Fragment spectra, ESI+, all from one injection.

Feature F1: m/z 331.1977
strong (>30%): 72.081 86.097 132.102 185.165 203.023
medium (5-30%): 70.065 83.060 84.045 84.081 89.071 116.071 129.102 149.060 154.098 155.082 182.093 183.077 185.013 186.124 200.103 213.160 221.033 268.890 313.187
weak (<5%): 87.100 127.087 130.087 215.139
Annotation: Ion C14H27N4O5+, likely [M+H]+ of C14H26N4O5; structure open. Confidence 0.96. Observed at 53 s.
Annotated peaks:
  313.187: C14H25N4O4+ (loss of H2O)
  215.139: C10H19N2O3+
  213.160: C11H21N2O2+
  200.103: C8H14N3O3+
  186.124: C8H16N3O2+
  185.165: C10H21N2O+
  183.077: C8H11N2O3+
  182.093: C8H12N3O2+
  155.082: C7H11N2O2+
  154.098: C7H12N3O+
  149.060: C9H9O2+
  132.102: C6H14NO2+
  130.087: C6H12NO2+
  129.102: C6H13N2O+
  127.087: C6H11N2O+
  116.071: C5H10NO2+
  89.071: C3H9N2O+
  86.097: C5H12N+
  84.081: C5H10N+
  84.045: C4H6NO+
  83.060: C4H7N2+
  72.081: C4H10N+
  70.065: C4H8N+

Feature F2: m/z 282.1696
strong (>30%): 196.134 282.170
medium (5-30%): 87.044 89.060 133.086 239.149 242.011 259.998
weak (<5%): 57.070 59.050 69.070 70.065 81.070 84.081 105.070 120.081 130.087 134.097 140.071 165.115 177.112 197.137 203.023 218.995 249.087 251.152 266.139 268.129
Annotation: The ion is C15H24NO4+. Confidence 1.00. Observed at 55 s.
Annotated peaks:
  282.170: C15H24NO4+ (precursor)
  266.139: C14H20NO4+ (loss of CH4)
  196.134: C11H18NO2+ (loss of C4H6O2)
  165.115: C10H15NO+•
  140.071: C7H10NO2+
  134.097: C9H12N+
  130.087: C6H12NO2+
  120.081: C8H10N+
  105.070: C8H9+
  87.044: C4H7O2+
  84.081: C5H10N+
  81.070: C6H9+
  70.065: C4H8N+
  69.070: C5H9+
  59.050: C3H7O+
  57.070: C4H9+

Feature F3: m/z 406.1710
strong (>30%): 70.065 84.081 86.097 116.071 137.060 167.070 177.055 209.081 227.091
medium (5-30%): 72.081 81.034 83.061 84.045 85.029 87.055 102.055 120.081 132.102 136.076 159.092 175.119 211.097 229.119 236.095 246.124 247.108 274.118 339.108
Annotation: The ion is C17H28NO10+. Confidence 1.00. Observed at 57 s.
Annotated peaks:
  339.108: C16H19O8+ (loss of CH9NO2)
  227.091: C11H15O5+
  211.097: C11H15O4+
  209.081: C11H13O4+
  177.055: C10H9O3+
  167.070: C9H11O3+
  137.060: C8H9O2+
  85.029: C4H5O2+
  81.034: C5H5O+

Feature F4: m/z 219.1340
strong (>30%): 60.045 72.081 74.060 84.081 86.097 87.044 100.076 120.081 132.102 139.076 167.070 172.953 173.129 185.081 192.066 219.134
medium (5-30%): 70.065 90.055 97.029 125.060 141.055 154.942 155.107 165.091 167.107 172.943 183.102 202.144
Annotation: Ion C9H19N2O4+, likely [M+H]+ of C9H18N2O4; structure open. Likely class: Carboxylic acids and derivatives. Confidence 1.00. Observed at 58 s.
Possible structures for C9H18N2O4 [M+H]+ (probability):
  Ser-Ile, CCC(C)C(NC(=O)C(N)CO)C(=O)O 18%
  Serylleucine, CC(C)CC(NC(=O)C(N)CO)C(=O)O 17%
  other 65%
Annotated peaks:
  219.134: C9H19N2O4+ (precursor)
  173.129: C8H17N2O2+ (loss of CH2O2)
  141.055: C7H9O3+ (loss of C2H10N2O)
  139.076: C8H11O2+ (loss of CH8N2O2)
  132.102: C6H14NO2+ (loss of C3H5NO2)
  125.060: C7H9O2+ (loss of C2H10N2O2)
  120.081: C8H10N+ (loss of CH9NO4)
  100.076: C5H10NO+
  97.029: C5H5O2+
  90.055: C3H8NO2+
  87.044: C4H7O2+
  86.097: C5H12N+
  84.081: C5H10N+
  74.060: C3H8NO+
  72.081: C4H10N+
  70.065: C4H8N+
  60.045: C2H6NO+

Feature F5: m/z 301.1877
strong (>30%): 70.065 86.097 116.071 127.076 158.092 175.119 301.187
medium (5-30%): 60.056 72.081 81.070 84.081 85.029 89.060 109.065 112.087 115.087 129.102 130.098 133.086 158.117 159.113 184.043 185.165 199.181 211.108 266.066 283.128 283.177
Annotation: Ion C13H25N4O4+, likely [M+H]+ of C13H24N4O4; structure open. Confidence 0.93. Observed at 64 s.
Possible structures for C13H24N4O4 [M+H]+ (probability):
  CCCC(=O)CCC(=O)NC(CCCNC(=N)N)C(=O)O (in silico) 12%
  other 88%
Annotated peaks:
  301.187: C13H25N4O4+ (precursor)
  283.177: C13H23N4O3+ (loss of H2O)
  211.108: C10H15N2O3+ (loss of C3H10N2O)
  199.181: C11H23N2O+
  185.165: C10H21N2O+
  175.119: C6H15N4O2+
  159.113: C7H15N2O2+
  158.117: C8H16NO2+
  158.092: C6H12N3O2+
  133.086: C6H13O3+
  130.098: C5H12N3O+
  129.102: C6H13N2O+
  127.076: C7H11O2+
  116.071: C5H10NO2+
  115.087: C5H11N2O+
  112.087: C5H10N3+
  109.065: C7H9O+
  89.060: C4H9O2+
  86.097: C5H12N+
  85.029: C4H5O2+
  84.081: C5H10N+
  81.070: C6H9+
  72.081: C4H10N+
  70.065: C4H8N+

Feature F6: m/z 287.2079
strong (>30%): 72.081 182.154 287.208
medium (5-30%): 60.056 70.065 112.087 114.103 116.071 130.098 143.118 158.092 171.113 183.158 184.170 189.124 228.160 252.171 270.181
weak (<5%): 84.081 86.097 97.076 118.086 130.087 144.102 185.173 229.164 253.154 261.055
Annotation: Ion C13H27N4O3+, likely [M+H]+ of C13H26N4O3; structure open. Likely class: Carboxylic acids and derivatives. Confidence 0.97. Observed at 65 s.
Annotated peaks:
  287.208: C13H27N4O3+ (precursor)
  270.181: C13H24N3O3+ (loss of NH3)
  252.171: C13H22N3O2+ (loss of H2O + NH3)
  228.160: C12H22NO3+ (loss of CH5N3)
  189.124: C8H17N2O3+ (loss of C5H10N2)
  184.170: C11H22NO+
  182.154: C11H20NO+
  171.113: C8H15N2O2+
  158.092: C6H12N3O2+
  144.102: C7H14NO2+
  143.118: C7H15N2O+
  130.098: C5H12N3O+
  130.087: C6H12NO2+
  118.086: C5H12NO2+
  116.071: C5H10NO2+
  114.103: C5H12N3+
  112.087: C5H10N3+
  97.076: C5H9N2+
  86.097: C5H12N+
  84.081: C5H10N+
  72.081: C4H10N+
  70.065: C4H8N+

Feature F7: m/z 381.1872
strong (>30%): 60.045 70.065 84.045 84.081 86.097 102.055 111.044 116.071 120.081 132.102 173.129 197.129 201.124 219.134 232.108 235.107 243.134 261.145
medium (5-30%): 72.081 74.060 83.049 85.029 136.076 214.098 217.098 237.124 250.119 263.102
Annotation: Ion C15H29N2O9+, likely [M+H]+ of C15H28N2O9; structure open. Likely class: Carboxylic acids and derivatives. Confidence 0.93. Observed at 68 s.
Annotated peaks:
  261.145: C11H21N2O5+
  243.134: C11H19N2O4+
  237.124: C12H17N2O3+
  235.107: C12H15N2O3+
  219.134: C9H19N2O4+
  217.098: C12H13N2O2+
  201.124: C9H17N2O3+
  197.129: C10H17N2O2+
  173.129: C8H17N2O2+
  136.076: C8H10NO+
  132.102: C6H14NO2+
  120.081: C8H10N+
  116.071: C5H10NO2+
  111.044: C6H7O2+
  102.055: C4H8NO2+
  86.097: C5H12N+
  85.029: C4H5O2+
  84.081: C5H10N+
  84.045: C4H6NO+
  83.049: C5H7O+
  74.060: C3H8NO+
  72.081: C4H10N+
  70.065: C4H8N+
  60.045: C2H6NO+

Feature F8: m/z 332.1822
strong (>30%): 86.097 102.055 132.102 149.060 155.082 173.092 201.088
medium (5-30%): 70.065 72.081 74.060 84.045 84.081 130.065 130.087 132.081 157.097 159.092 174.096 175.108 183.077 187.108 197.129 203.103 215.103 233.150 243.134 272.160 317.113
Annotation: Ion C14H26N3O6+, likely [M+H]+ of C14H25N3O6; structure open. Confidence 0.97. Observed at 68 s.
Annotated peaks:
  272.160: C12H22N3O4+ (loss of C2H4O2)
  243.134: C11H19N2O4+ (loss of C3H7NO2)
  233.150: C10H21N2O4+ (loss of C4H5NO2)
  215.103: C9H15N2O4+
  203.103: C8H15N2O4+
  201.088: C8H13N2O4+
  197.129: C10H17N2O2+
  187.108: C8H15N2O3+
  183.077: C8H11N2O3+
  175.108: C7H15N2O3+
  173.092: C7H13N2O3+
  159.092: C10H11N2+
  157.097: C7H13N2O2+
  155.082: C7H11N2O2+
  149.060: C9H9O2+
  132.102: C6H14NO2+
  132.081: C9H10N+
  130.087: C6H12NO2+
  130.065: C9H8N+
  102.055: C4H8NO2+
  86.097: C5H12N+
  84.081: C5H10N+
  84.045: C4H6NO+
  74.060: C3H8NO+
  72.081: C4H10N+
  70.065: C4H8N+

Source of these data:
Sample origin: Homo sapiens
Acquired on: Q Exactive
Study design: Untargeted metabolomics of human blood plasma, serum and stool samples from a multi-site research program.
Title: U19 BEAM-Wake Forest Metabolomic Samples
Tags: Serum, Plasma, Fecal
Accession: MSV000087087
